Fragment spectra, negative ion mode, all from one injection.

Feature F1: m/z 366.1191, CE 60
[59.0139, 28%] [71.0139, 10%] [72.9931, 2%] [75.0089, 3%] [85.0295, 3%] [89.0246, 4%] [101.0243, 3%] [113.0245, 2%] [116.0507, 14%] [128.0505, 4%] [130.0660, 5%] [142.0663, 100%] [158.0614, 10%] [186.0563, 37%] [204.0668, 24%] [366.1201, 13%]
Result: Likely formula C17H21NO8 ([M-H]-, ion C17H20NO8-). Class: Indoles and derivatives. RT 5.1 min.
Peak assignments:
366.1201 precursor
204.0668 C11H10NO3-
186.0563 C11H8NO2-
158.0614 C10H8NO-
142.0663 C10H8N-
130.0660 C9H8N-
116.0507 C8H6N-
71.0139 C3H3O2-
59.0139 C2H3O2-
Candidates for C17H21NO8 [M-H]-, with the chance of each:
O=C(O)C(Cc1c[nH]c2ccccc12)OC1OC(CO)C(O)C(O)C1O (in silico) (22%)
O=C(OC1OC(CO)C(O)C(O)C1O)C(O)Cc1cc2ccccc2[nH]1 (5%)
other (73%)

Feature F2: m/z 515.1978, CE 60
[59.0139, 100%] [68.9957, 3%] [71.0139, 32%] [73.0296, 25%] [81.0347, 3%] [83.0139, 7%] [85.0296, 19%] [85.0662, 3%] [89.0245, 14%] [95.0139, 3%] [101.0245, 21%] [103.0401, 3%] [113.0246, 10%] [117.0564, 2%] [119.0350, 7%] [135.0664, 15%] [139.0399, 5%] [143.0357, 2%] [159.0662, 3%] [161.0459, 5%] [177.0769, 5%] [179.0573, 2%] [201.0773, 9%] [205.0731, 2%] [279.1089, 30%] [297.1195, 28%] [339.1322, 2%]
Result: Ion formula C20H35O15-; adduct and structure open. RT 5.1 min.
Peak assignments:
297.1195 C11H21O9-
279.1089 C11H19O8-
201.0773 C9H13O5-
177.0769 C7H13O5-
161.0459 C6H9O5-
139.0399 C7H7O3-
135.0664 C5H11O4-
119.0350 C4H7O4-
113.0246 C5H5O3-
101.0245 C4H5O3-
89.0245 C3H5O3-
85.0296 C4H5O2-
83.0139 C4H3O2-
73.0296 C3H5O2-
71.0139 C3H3O2-
59.0139 C2H3O2-

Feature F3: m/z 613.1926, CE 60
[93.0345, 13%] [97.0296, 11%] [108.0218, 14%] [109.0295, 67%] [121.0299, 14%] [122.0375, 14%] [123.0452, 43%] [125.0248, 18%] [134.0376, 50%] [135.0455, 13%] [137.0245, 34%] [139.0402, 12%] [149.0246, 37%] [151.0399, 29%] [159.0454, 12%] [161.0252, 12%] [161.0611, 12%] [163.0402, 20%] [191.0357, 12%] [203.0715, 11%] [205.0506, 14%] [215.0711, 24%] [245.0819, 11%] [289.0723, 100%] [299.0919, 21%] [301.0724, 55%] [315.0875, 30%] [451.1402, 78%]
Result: Likely formula C31H34O13 ([M-H]-, ion C31H33O13-). RT 5.1 min.
Peak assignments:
451.1402 C25H23O8-
315.0875 C17H15O6-
301.0724 C16H13O6-
299.0919 C17H15O5-
289.0723 C15H13O6-
245.0819 C14H13O4-
215.0711 C13H11O3-
205.0506 C11H9O4-
203.0715 C12H11O3-
191.0357 C10H7O4-
163.0402 C9H7O3-
161.0611 C10H9O2-
161.0252 C9H5O3-
159.0454 C10H7O2-
151.0399 C8H7O3-
149.0246 C8H5O3-
139.0402 C7H7O3-
137.0245 C7H5O3-
135.0455 C8H7O2-
134.0376 C8H6O2-•
125.0248 C6H5O3-
123.0452 C7H7O2-
122.0375 C7H6O2-•
121.0299 C7H5O2-
109.0295 C6H5O2-
108.0218 C6H4O2-•
97.0296 C5H5O2-
93.0345 C6H5O-

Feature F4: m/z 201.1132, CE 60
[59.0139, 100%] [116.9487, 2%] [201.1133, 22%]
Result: Likely formula C10H18O4 ([M-H]-, ion C10H17O4-). RT 5.0 min.
Peak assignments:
201.1133 precursor
59.0139 C2H3O2-

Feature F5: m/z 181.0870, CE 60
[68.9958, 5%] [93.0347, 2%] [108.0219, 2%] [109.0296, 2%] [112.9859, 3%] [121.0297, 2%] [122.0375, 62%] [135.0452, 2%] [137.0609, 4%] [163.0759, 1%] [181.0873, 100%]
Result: Ion formula C10H13O3-; adduct and structure open. Class: Phenols. RT 5.0 min.
Peak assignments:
181.0873 precursor
137.0609 C8H9O2- (loss of C2H4O)
122.0375 C7H6O2-•

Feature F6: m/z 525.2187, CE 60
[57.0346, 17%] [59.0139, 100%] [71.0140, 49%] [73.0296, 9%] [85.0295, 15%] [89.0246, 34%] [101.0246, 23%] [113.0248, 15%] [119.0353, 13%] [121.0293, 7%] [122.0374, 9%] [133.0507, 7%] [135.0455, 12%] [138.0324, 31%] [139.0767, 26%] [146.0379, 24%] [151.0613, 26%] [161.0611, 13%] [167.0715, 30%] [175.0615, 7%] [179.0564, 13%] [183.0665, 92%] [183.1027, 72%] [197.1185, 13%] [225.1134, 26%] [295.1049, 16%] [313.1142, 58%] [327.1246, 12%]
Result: Likely formula C21H36O12 ([M+HCOO]-, ion C22H37O14-). RT 5.1 min.
Peak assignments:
313.1142 C11H21O10-
225.1134 C12H17O4-
197.1185 C11H17O3-
183.1027 C10H15O3-
183.0665 C9H11O4-
179.0564 C6H11O6-
175.0615 C7H11O5-
167.0715 C9H11O3-
161.0611 C10H9O2-
151.0613 C5H11O5-
146.0379 C9H6O2-•
139.0767 C8H11O2-
138.0324 C7H6O3-•
135.0455 C8H7O2-
133.0507 C5H9O4-
121.0293 C7H5O2-
119.0353 C4H7O4-
113.0248 C5H5O3-
101.0246 C4H5O3-
89.0246 C3H5O3-
85.0295 C4H5O2-
73.0296 C3H5O2-
71.0140 C3H3O2-
59.0139 C2H3O2-
57.0346 C3H5O-

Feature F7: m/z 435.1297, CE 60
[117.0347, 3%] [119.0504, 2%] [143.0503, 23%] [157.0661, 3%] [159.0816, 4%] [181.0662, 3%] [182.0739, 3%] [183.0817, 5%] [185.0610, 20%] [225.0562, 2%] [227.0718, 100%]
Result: Neutral formula C20H22O8 ([M+HCOO]-); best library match Piceid, SMILES OCC1OC(Oc2cc(O)cc(C=Cc3ccc(O)cc3)c2)C(O)C(O)C1O. Isomers are not excluded. (Stilbenes). RT 5.2 min.
Peak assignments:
227.0718 C14H11O3-
225.0562 C14H9O3-
185.0610 C12H9O2-
183.0817 C13H11O-
181.0662 C13H9O-
159.0816 C11H11O-
157.0661 C11H9O-
143.0503 C10H7O-
119.0504 C8H7O-

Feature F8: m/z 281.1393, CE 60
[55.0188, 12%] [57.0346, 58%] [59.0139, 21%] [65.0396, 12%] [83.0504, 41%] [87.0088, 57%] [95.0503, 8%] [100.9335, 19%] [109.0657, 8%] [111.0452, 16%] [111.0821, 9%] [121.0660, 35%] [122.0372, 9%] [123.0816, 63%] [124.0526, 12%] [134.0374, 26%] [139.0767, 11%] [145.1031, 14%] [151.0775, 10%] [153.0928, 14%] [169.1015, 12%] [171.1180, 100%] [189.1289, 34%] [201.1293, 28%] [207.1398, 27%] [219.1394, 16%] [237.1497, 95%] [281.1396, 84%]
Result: Likely formula C15H22O5 ([M-H]-, ion C15H21O5-). Class: Prenol lipids. RT 5.0 min.
Peak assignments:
281.1396 precursor
237.1497 C14H21O3- (loss of CO2)
219.1394 C14H19O2- (loss of CH2O3)
207.1398 C13H19O2- (loss of C2H2O3)
201.1293 C14H17O- (loss of CH4O4)
189.1289 C13H17O- (loss of C2H4O4)
171.1180 C13H15-
169.1015 C13H13-
153.0928 C9H13O2-
151.0775 C9H11O2-
145.1031 C11H13-
139.0767 C8H11O2-
134.0374 C8H6O2-•
124.0526 C7H8O2-•
123.0816 C8H11O-
121.0660 C8H9O-
111.0821 C7H11O-
111.0452 C6H7O2-
109.0657 C7H9O-
95.0503 C6H7O-
87.0088 C3H3O3-
83.0504 C5H7O-
65.0396 C5H5-
59.0139 C2H3O2-
57.0346 C3H5O-
55.0188 C3H3O-
Candidates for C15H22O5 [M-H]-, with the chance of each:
CC(C=CC1(O)C2(C)COC1(C)CC(O)C2)=CC(=O)O (43%)
CC(C=CC1CC2(CO2)CC(CC(=O)O)O1)=CCCO (9%)
other (48%)

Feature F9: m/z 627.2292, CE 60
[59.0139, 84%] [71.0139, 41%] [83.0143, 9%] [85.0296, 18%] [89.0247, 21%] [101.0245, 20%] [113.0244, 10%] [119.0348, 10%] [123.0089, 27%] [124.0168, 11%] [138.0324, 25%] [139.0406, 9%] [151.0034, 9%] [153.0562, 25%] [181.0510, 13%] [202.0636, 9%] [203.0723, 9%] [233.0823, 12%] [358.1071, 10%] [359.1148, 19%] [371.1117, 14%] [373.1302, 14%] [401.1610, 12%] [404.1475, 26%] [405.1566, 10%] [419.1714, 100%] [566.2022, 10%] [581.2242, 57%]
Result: Ion formula C29H39O15-; adduct and structure open. RT 5.2 min.
Peak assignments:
581.2242 C28H37O13- (loss of CH2O2)
566.2022 C27H34O13-•
419.1714 C22H27O8-
405.1566 C21H25O8-
404.1475 C21H24O8-•
401.1610 C22H25O7-
373.1302 C20H21O7-
359.1148 C19H19O7-
233.0823 C13H13O4-
203.0723 C12H11O3-
181.0510 C9H9O4-
153.0562 C8H9O3-
139.0406 C7H7O3-
138.0324 C7H6O3-•
124.0168 C6H4O3-•
119.0348 C4H7O4-
113.0244 C5H5O3-
101.0245 C4H5O3-
89.0247 C3H5O3-
85.0296 C4H5O2-
83.0143 C4H3O2-
71.0139 C3H3O2-
59.0139 C2H3O2-

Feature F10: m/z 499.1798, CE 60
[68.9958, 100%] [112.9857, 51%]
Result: Ion formula C21H32NaO12-; adduct and structure open. Another ion of the same compound would help confirm this. RT 5.2 min.
Peak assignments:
112.9857 C2H2NaO4-
68.9958 CH2NaO2-

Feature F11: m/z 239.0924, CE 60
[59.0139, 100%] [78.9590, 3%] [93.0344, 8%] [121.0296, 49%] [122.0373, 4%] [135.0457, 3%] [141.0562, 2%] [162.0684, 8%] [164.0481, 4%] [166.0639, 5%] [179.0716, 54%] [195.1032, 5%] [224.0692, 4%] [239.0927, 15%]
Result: Ion formula C12H15O5-; adduct and structure open. RT 5.1 min.
Peak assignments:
239.0927 precursor
195.1032 C11H15O3- (loss of CO2)
179.0716 C10H11O3- (loss of C2H4O2)
121.0296 C7H5O2-
93.0344 C6H5O-
59.0139 C2H3O2-

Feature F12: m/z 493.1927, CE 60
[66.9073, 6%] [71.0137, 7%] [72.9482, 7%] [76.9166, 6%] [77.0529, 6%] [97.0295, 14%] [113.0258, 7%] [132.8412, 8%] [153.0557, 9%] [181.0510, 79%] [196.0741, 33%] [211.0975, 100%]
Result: Ion formula C21H33O13-; adduct and structure open. RT 5.0 min.
Peak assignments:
211.0975 C11H15O4-
196.0741 C10H12O4-•
181.0510 C9H9O4-
153.0557 C8H9O3-
97.0295 C5H5O2-
71.0137 C3H3O2-

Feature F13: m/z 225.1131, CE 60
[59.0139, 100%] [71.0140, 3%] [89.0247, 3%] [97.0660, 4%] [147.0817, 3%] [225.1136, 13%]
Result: Ion formula C12H17O4-; adduct and structure open. RT 5.2 min.
Peak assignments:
225.1136 precursor
97.0660 C6H9O-
59.0139 C2H3O2-

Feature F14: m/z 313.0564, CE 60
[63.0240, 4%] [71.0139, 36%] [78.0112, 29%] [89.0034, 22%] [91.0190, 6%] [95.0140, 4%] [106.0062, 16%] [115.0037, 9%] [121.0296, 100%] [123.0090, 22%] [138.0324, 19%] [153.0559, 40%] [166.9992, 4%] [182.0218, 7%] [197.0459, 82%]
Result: Likely formula C13H14O9 ([M-H]-, ion C13H13O9-). Class: Benzene and substituted derivatives. RT 5.0 min.
Peak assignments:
197.0459 C9H9O5-
153.0559 C8H9O3-
138.0324 C7H6O3-•
121.0296 C7H5O2-
115.0037 C4H3O4-
71.0139 C3H3O2-
Candidates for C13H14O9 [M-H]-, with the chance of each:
COc1cc(C(=O)OC(CC(=O)O)C(=O)O)cc(OC)c1O (in silico) (22%)
other (78%)

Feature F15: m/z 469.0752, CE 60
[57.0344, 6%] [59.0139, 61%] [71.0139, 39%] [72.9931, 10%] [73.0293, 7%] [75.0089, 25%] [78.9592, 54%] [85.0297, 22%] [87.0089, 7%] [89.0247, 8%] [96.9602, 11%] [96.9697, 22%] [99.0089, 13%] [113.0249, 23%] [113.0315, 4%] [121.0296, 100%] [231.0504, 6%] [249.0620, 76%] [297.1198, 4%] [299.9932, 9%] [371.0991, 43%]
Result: Level 4: C16H23O14P | [M-H]-. RT 5.1 min.
Peak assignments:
371.0991 C16H19O10- (loss of H3PO4)
249.0620 C9H13O8-
231.0504 C9H11O7-
121.0296 C7H5O2-
113.0249 C5H5O3-
99.0089 C4H3O3-
96.9697 H2O4P-
89.0247 C3H5O3-
87.0089 C3H3O3-
85.0297 C4H5O2-
78.9592 O3P-
75.0089 C2H3O3-
73.0293 C3H5O2-
72.9931 C2HO3-
71.0139 C3H3O2-
59.0139 C2H3O2-
57.0344 C3H5O-

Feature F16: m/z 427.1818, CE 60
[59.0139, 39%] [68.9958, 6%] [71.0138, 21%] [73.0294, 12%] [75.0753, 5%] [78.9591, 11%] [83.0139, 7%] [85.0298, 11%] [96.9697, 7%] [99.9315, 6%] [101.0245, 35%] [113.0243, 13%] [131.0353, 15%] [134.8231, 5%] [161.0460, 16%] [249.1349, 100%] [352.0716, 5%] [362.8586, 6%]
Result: Ion formula C17H31O12-; adduct and structure open. Class: Fatty Acyls. RT 5.1 min.
Peak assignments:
249.1349 C11H21O6-
161.0460 C6H9O5-
131.0353 C5H7O4-
113.0243 C5H5O3-
101.0245 C4H5O3-
85.0298 C4H5O2-
83.0139 C4H3O2-
73.0294 C3H5O2-
71.0138 C3H3O2-
59.0139 C2H3O2-

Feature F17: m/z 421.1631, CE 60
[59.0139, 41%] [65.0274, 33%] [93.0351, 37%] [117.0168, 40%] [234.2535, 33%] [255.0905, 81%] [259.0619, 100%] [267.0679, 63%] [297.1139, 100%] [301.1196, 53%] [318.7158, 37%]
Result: Unknown. RT 5.0 min.

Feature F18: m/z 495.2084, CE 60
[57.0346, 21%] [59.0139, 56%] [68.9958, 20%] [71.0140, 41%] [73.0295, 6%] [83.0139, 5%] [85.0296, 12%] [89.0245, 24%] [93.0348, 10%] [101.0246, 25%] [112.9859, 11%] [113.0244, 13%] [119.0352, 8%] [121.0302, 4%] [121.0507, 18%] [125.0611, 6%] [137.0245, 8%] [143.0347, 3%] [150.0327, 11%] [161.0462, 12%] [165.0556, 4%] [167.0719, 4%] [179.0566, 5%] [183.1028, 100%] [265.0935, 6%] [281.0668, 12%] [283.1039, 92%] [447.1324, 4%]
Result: Likely formula C20H34O11 ([M+HCOO]-, ion C21H35O13-). RT 5.2 min.
Peak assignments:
283.1039 C10H19O9-
265.0935 C10H17O8-
183.1028 C10H15O3-
179.0566 C6H11O6-
161.0462 C6H9O5-
150.0327 C8H6O3-•
137.0245 C7H5O3-
125.0611 C7H9O2-
121.0507 C4H9O4-
119.0352 C4H7O4-
113.0244 C5H5O3-
101.0246 C4H5O3-
93.0348 C6H5O-
89.0245 C3H5O3-
85.0296 C4H5O2-
83.0139 C4H3O2-
73.0295 C3H5O2-
71.0140 C3H3O2-
59.0139 C2H3O2-
57.0346 C3H5O-

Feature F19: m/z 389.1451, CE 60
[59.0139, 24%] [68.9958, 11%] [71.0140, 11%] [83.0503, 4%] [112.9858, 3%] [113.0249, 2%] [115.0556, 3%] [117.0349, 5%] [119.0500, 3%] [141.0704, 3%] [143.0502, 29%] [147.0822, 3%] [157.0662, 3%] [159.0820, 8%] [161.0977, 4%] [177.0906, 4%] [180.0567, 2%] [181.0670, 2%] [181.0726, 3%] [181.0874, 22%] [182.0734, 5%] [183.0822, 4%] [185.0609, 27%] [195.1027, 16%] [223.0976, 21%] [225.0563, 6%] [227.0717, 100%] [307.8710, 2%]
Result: Likely formula C16H24O8 ([M+HCOO]-, ion C17H25O10-). RT 5.2 min.
Peak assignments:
227.0717 C14H11O3-
225.0563 C14H9O3-
223.0976 C12H15O4-
195.1027 C11H15O3-
185.0609 C12H9O2-
183.0822 C13H11O-
181.0874 C10H13O3-
159.0820 C11H11O-
143.0502 C10H7O-
117.0349 C8H5O-
71.0140 C3H3O2-
59.0139 C2H3O2-
Candidates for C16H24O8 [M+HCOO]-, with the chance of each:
Iridotrial glucoside, CC1CCC2C(C=O)=COC(OC3OC(CO)C(O)C(O)C3O)C12 (31%)
sibiskoside, CC(C)=CC1CC(=CCOC2OC(CO)C(O)C(O)C2O)C(=O)O1 (4%)
other (65%)

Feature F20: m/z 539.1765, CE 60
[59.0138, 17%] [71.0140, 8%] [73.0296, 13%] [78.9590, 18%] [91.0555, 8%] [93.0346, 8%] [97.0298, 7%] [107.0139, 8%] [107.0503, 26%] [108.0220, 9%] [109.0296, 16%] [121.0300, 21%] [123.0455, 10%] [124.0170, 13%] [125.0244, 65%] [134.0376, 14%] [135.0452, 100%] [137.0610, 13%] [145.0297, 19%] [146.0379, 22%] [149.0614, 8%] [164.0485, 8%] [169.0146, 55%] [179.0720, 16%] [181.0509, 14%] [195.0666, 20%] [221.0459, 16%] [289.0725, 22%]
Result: Likely formula C25H32O13 ([M-H]-, ion C25H31O13-). RT 5.1 min.
Peak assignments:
289.0725 C15H13O6-
221.0459 C11H9O5-
195.0666 C10H11O4-
181.0509 C9H9O4-
179.0720 C10H11O3-
169.0146 C7H5O5-
149.0614 C9H9O2-
146.0379 C9H6O2-•
145.0297 C9H5O2-
137.0610 C8H9O2-
135.0452 C8H7O2-
134.0376 C8H6O2-•
125.0244 C6H5O3-
124.0170 C6H4O3-•
123.0455 C7H7O2-
121.0300 C7H5O2-
109.0296 C6H5O2-
107.0503 C7H7O-
97.0298 C5H5O2-
93.0346 C6H5O-
91.0555 C7H7-
73.0296 C3H5O2-
71.0140 C3H3O2-
59.0138 C2H3O2-

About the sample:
Organism or sample type: Quercus ilex
Mass spectrometer: Thermo Q Exactive Orbitrap
Study design: Holm oak seedlings from two populations were either kept well watered and uninoculated or exposed to combined stress (Phytophthora cinnamomi inoculation plus withheld water). Leaf metabolomes were compared on day 12 to find pathways tied to pathogen and drought response.
Material: leaf
Time: day 12
Treatment: combined stress (P. cinnamomi inoculation plus drought)
Method: negative mode
This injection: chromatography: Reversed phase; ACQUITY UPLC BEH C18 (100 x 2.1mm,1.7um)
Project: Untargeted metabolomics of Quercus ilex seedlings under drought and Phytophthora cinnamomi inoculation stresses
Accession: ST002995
